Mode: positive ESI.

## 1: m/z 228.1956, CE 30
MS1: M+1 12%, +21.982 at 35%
55.0548 13 C4H7+
67.0548 17 C5H7+
69.0703 21 C5H9+
81.0703 51 C6H9+
83.0859 46 C6H11+
84.9601 14
95.0858 100 C7H11+
97.1015 40 C7H13+
109.1013 78 C8H13+
119.0856 18 C9H11+
133.1011 21 C10H13+ (C3H13NO2 lost)
146.0379 78
147.1173 17 C11H15+ (C2H11NO2 lost)
151.1479 23 C11H19+ (C2H7NO2 lost)
165.1632 14 C12H21+ (CH5NO2 lost)
175.1481 89 C13H19+ (2 H2O + NH3 lost)
186.1472 14
193.1584 26 C13H21O+ (H2O + NH3 lost)
Ion formula C13H26NO2+; adduct and structure open. Confidence 1.00. Retention time: 425 s.

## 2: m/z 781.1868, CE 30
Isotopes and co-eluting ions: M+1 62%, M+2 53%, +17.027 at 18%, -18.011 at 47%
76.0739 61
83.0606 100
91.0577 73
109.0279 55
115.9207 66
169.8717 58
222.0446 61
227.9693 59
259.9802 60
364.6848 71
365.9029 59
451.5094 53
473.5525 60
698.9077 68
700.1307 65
No annotation. Retention time: 426 s.

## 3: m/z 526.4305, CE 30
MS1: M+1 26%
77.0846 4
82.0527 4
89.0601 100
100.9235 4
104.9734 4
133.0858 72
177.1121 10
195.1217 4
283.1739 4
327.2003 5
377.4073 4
Ion C27H60NO8+, likely [M+NH4]+ of C27H56O8; structure open. Confidence 0.97. Retention time: 429 s.
Candidates for C27H56O8 [M+NH4]+, with the chance of each: CCCCCCCCCCCCCOCCOCCOCCOCCOCCOCCOCCO: 0.19; CCCCCCCCCCCC(C)OCCOCCOCCOCCOCCOCCOCCO (in silico): 0.10; other: 0.71

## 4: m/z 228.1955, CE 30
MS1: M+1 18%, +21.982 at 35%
55.0549 14 C4H7+
67.0547 15 C5H7+
69.0704 25 C5H9+
81.0704 20 C6H9+
83.0858 60 C6H11+
84.9600 13
95.0858 100 C7H11+
97.1015 31 C7H13+
109.1013 51 C8H13+
111.0807 16 C7H11O+
119.0856 16 C9H11+
123.0807 12 C8H11O+
133.1012 24 C10H13+ (C3H13NO2 lost)
146.0381 75
147.1168 21 C11H15+ (C2H11NO2 lost)
149.0596 14
175.1479 79 C13H19+ (2 H2O + NH3 lost)
193.1588 24 C13H21O+ (H2O + NH3 lost)
Ion formula C13H26NO2+; adduct and structure open. Confidence 1.00. Retention time: 435 s.

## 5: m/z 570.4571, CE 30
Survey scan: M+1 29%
80.0747 3
83.0475 3
87.0445 4
89.0600 100 C4H9O2+
126.0724 3
133.0857 63 C6H13O3+
177.1120 11 C8H17O4+
276.8850 4
307.0921 3
314.1367 4
423.7564 4
463.2975 4
530.4968 3
552.7907 4
Ion C29H64NO9+, likely [M+NH4]+ of C29H60O9; structure open. Confidence 0.93. Retention time: 440 s.
Candidates for C29H60O9 [M+NH4]+, with the chance of each: CCCCCCCCCCCC(C)OCCOCCOCCOCCOCCOCCOCCOCCO: 0.26; CCCCCCCCCCCCCOCCOCCOCCOCCOCCOCCOCCOCCO: 0.14; CCCCCCCCCCC(CC)OCCOCCOCCOCCOCCOCCOCCOCCO (in silico): 0.04; CCCCCCC(CCCCCC)OCCOCCOCCOCCOCCOCCOCCOCCO (in silico): 0.03; other: 0.53

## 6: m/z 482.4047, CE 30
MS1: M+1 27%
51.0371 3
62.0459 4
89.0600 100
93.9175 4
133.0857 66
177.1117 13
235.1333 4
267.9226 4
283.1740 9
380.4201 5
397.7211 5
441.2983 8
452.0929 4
Ion C25H56NO7+, likely [M+NH4]+ of C25H52O7; structure open. Confidence 0.91. Retention time: 440 s.
Candidates for C25H52O7 [M+NH4]+, with the chance of each: CCCCCCCCCCCCCOCCOCCOCCOCCOCCOCCO: 0.28; CCCCCCCCCCCC(C)OCCOCCOCCOCCOCCOCCO (in silico): 0.06; other: 0.66

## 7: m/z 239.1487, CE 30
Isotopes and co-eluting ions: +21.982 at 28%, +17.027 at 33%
59.0497 37 C3H7O+
61.0694 8
61.0888 8
82.9189 9
89.0600 100 C4H9O2+
105.0335 40 C7H5O+
133.0856 34 C6H13O3+
161.7999 10
163.0749 43
213.7984 22
213.8131 20
Ion formula C10H23O6+; adduct and structure open. May be an in-source fragment. Confidence 1.00. Retention time: 442 s.

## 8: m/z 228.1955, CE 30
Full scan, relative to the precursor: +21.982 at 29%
69.0705 15 C5H9+
81.0705 36 C6H9+
83.0859 62 C6H11+
95.0857 100 C7H11+
97.0649 21 C6H9O+
97.1014 31 C7H13+
107.0858 15 C8H11+
109.1012 76 C8H13+
111.0809 17 C7H11O+
119.0856 15 C9H11+
133.1010 17 C10H13+ (C3H13NO2 lost)
135.1170 15 C10H15+ (C3H11NO2 lost)
146.0382 84
149.0599 15
149.1324 15 C11H17+ (C2H9NO2 lost)
150.8494 15
175.1477 83 C13H19+ (2 H2O + NH3 lost)
193.1584 24 C13H21O+ (H2O + NH3 lost)
Ion formula C13H26NO2+; adduct and structure open. Confidence 1.00. Retention time: 445 s.

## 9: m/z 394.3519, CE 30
56.9165 17
89.0602 100
133.0859 78
149.8998 20
189.1061 18
195.1222 58 C8H19O5+
Ion C21H48NO5+, likely [M+NH4]+ of C21H44O5; structure open. Confidence 0.94. Retention time: 449 s.
Candidates for C21H44O5 [M+NH4]+, with the chance of each: 2-[2-[2-(2-tridecoxyethoxy)ethoxy]ethoxy]ethanol, CCCCCCCCCCCCCOCCOCCOCCOCCO: 0.16; CCCCCCCCCCCC(C)OCCOCCOCCOCCO (in silico): 0.03; other: 0.81

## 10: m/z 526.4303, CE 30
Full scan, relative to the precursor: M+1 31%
87.0446 5 C4H7O2+
89.0600 100
133.0857 85
177.1118 13
354.1054 4
419.0029 5
Ion C27H60NO8+, likely [M+NH4]+ of C27H56O8; structure open. Confidence 0.96. Retention time: 450 s.
Candidates for C27H56O8 [M+NH4]+, with the chance of each: CCCCCCCCCCCCCOCCOCCOCCOCCOCCOCCOCCO: 0.19; CCCCCCCCCCCC(C)OCCOCCOCCOCCOCCOCCOCCO (in silico): 0.10; other: 0.71

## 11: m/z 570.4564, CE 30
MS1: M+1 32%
87.0444 5 C4H7O2+
89.0601 100 C4H9O2+
100.9649 3
133.0857 60 C6H13O3+
172.2229 3
177.1116 7 C8H17O4+
377.7444 3
405.2236 3
436.4299 3
516.1525 4
Ion C29H64NO9+, likely [M+NH4]+ of C29H60O9; structure open. Confidence 0.94. Retention time: 451 s.
Candidates for C29H60O9 [M+NH4]+, with the chance of each: CCCCCCCCCCCC(C)OCCOCCOCCOCCOCCOCCOCCOCCO: 0.26; CCCCCCCCCCCCCOCCOCCOCCOCCOCCOCCOCCOCCO: 0.14; CCCCCCCCCCC(CC)OCCOCCOCCOCCOCCOCCOCCOCCO (in silico): 0.04; CCCCCCC(CCCCCC)OCCOCCOCCOCCOCCOCCOCCOCCO (in silico): 0.03; other: 0.53

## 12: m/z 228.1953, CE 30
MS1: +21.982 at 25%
69.0704 18 C5H9+
81.0703 29 C6H9+
83.0860 51 C6H11+
84.9602 22
93.0701 11 C7H9+
95.0858 100 C7H11+
97.0650 11 C6H9O+
97.1014 21 C7H13+
109.1013 62 C8H13+
111.1170 11 C8H15+
119.0857 15 C9H11+
133.1013 25 C10H13+ (C3H13NO2 lost)
146.0379 78
147.1166 10 C11H15+ (C2H11NO2 lost)
151.1482 17 C11H19+ (C2H7NO2 lost)
175.1478 79 C13H19+ (2 H2O + NH3 lost)
193.1588 16 C13H21O+ (H2O + NH3 lost)
213.0887 61
Ion formula C13H26NO2+; adduct and structure open. Confidence 1.00. Retention time: 456 s.

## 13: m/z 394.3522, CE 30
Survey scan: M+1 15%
89.0602 100
94.0665 19
133.0859 83
150.0253 15
195.1223 61 C8H19O5+
286.9305 18
Ion C21H48NO5+, likely [M+NH4]+ of C21H44O5; structure open. Confidence 0.95. Retention time: 459 s.
Candidates for C21H44O5 [M+NH4]+, with the chance of each: 2-[2-[2-(2-tridecoxyethoxy)ethoxy]ethoxy]ethanol, CCCCCCCCCCCCCOCCOCCOCCOCCO: 0.09; 2-[2-[2-(2-tridecan-7-yloxyethoxy)ethoxy]ethoxy]ethanol, CCCCCCC(CCCCCC)OCCOCCOCCOCCO: 0.06; CCCCCCCCCCCC(C)OCCOCCOCCOCCO (in silico): 0.04; other: 0.81

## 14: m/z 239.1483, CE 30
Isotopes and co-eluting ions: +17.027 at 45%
59.0498 25 C3H7O+
89.0601 100 C4H9O2+
105.0337 33 C7H5O+
114.8680 8
133.0859 32 C6H13O3+
144.1045 7
161.8770 11
163.0748 38
213.7964 28
213.8102 17
Ion C10H23O6+, likely [M+H]+ of C10H22O6; structure open. Confidence 0.96. Retention time: 459 s.
Candidates for C10H22O6 [M+H]+, with the chance of each: pentaethylene glycol, OCCOCCOCCOCCOCCO: 0.30; other: 0.70

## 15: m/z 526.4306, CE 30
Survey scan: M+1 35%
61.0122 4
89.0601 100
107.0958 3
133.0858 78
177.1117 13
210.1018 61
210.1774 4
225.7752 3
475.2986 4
Ion C27H60NO8+, likely [M+NH4]+ of C27H56O8; structure open. Confidence 0.91. Retention time: 461 s.
Candidates for C27H56O8 [M+NH4]+, with the chance of each: CCCCCCCCCCCCCOCCOCCOCCOCCOCCOCCOCCO: 0.19; CCCCCCCCCCCC(C)OCCOCCOCCOCCOCCOCCOCCO (in silico): 0.10; other: 0.71

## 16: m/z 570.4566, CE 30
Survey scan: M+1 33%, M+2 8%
87.0445 8 C4H7O2+
89.0600 100 C4H9O2+
89.9941 3
109.9857 4
133.0857 62 C6H13O3+
144.0552 3
177.1121 14 C8H17O4+
180.7782 4
211.2677 3
309.2146 4
471.8017 5
508.9589 4
Ion C29H64NO9+, likely [M+NH4]+ of C29H60O9; structure open. Confidence 0.93. Retention time: 461 s.
Candidates for C29H60O9 [M+NH4]+, with the chance of each: CCCCCCCCCCCC(C)OCCOCCOCCOCCOCCOCCOCCOCCO: 0.26; CCCCCCCCCCCCCOCCOCCOCCOCCOCCOCCOCCOCCO: 0.14; CCCCCCCCCCC(CC)OCCOCCOCCOCCOCCOCCOCCOCCO (in silico): 0.04; CCCCCCC(CCCCCC)OCCOCCOCCOCCOCCOCCOCCOCCO (in silico): 0.03; other: 0.53

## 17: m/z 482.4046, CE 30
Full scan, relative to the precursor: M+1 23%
52.0205 4
54.0129 4
58.9515 4
89.0601 100
103.9986 4
110.0179 5
114.1201 4
123.0761 4
133.0857 64
161.9877 5
177.1121 16
218.7904 5
283.1750 5 C12H27O7+
320.7816 5
Ion C25H56NO7+, likely [M+NH4]+ of C25H52O7; structure open. Confidence 0.90. Retention time: 461 s.
Candidates for C25H52O7 [M+NH4]+, with the chance of each: CCCCCCCCCCCCCOCCOCCOCCOCCOCCOCCO: 0.28; CCCCCCCCCCCC(C)OCCOCCOCCOCCOCCOCCO (in silico): 0.06; other: 0.66

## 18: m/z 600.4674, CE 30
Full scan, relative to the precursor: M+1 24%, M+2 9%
89.0601 100 C4H9O2+
123.1512 7
133.0808 11
133.0856 57 C6H13O3+
298.8821 9
519.7350 9
[M+NH4]+ of C30H62O10: Polidocanol, CCCCCCCCCCCCOCCOCCOCCOCCOCCOCCOCCOCCOCCO, or an isomer much like it. Confidence 1.00. Retention time: 464 s.
Candidates for C30H62O10 [M+NH4]+, with the chance of each: Polidocanol, CCCCCCCCCCCCOCCOCCOCCOCCOCCOCCOCCOCCOCCO: 0.47; CCCCCCOCCOCCOCCOCCOCCOCCOCCOCCOCCOCCCCCC: 0.09; CCCCCCCOCCOCCOCCOCCOCCOCCOCCOCCOCCOCCCCC: 0.08; CCCCCCCCOCCOCCOCCOCCOCCOCCOCCOCCOCCOCCCC: 0.04; other: 0.32

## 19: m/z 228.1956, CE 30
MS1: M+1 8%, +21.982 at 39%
67.0548 30 C5H7+
69.0704 27 C5H9+
81.0704 47 C6H9+
83.0860 59 C6H11+
84.9603 22
95.0858 100 C7H11+
97.1015 41 C7H13+
109.1011 74 C8H13+
111.0807 19 C7H11O+
119.0859 20 C9H11+
133.1013 16 C10H13+ (C3H13NO2 lost)
146.0381 95
147.1165 23 C11H15+ (C2H11NO2 lost)
149.0594 21
151.1481 14 C11H19+ (C2H7NO2 lost)
161.9381 16
175.1477 74 C13H19+ (2 H2O + NH3 lost)
193.1584 37 C13H21O+ (H2O + NH3 lost)
Ion formula C13H26NO2+; adduct and structure open. Confidence 1.00. Retention time: 466 s.

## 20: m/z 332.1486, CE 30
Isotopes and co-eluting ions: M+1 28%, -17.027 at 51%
64.0447 6
91.0546 9 C7H7+
149.0595 100 C9H9O2+
168.8431 8
219.0384 7
294.2274 6
Ion formula C18H22NO5+; adduct and structure open. Confidence 0.90. Retention time: 467 s.

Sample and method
MS platform: Thermo Q Exactive HF-X Orbitrap
Sample metadata: method: reversed phase C30, polarity switching; run type: pooled QC; sample source: Plasma VLDL Fraction; sec fraction: QC Pool; chromatography: Reversed phase; Thermo Accucore C30 (150 x 2.1 mm, 2.6 µm); material: Blood (plasma)
Study: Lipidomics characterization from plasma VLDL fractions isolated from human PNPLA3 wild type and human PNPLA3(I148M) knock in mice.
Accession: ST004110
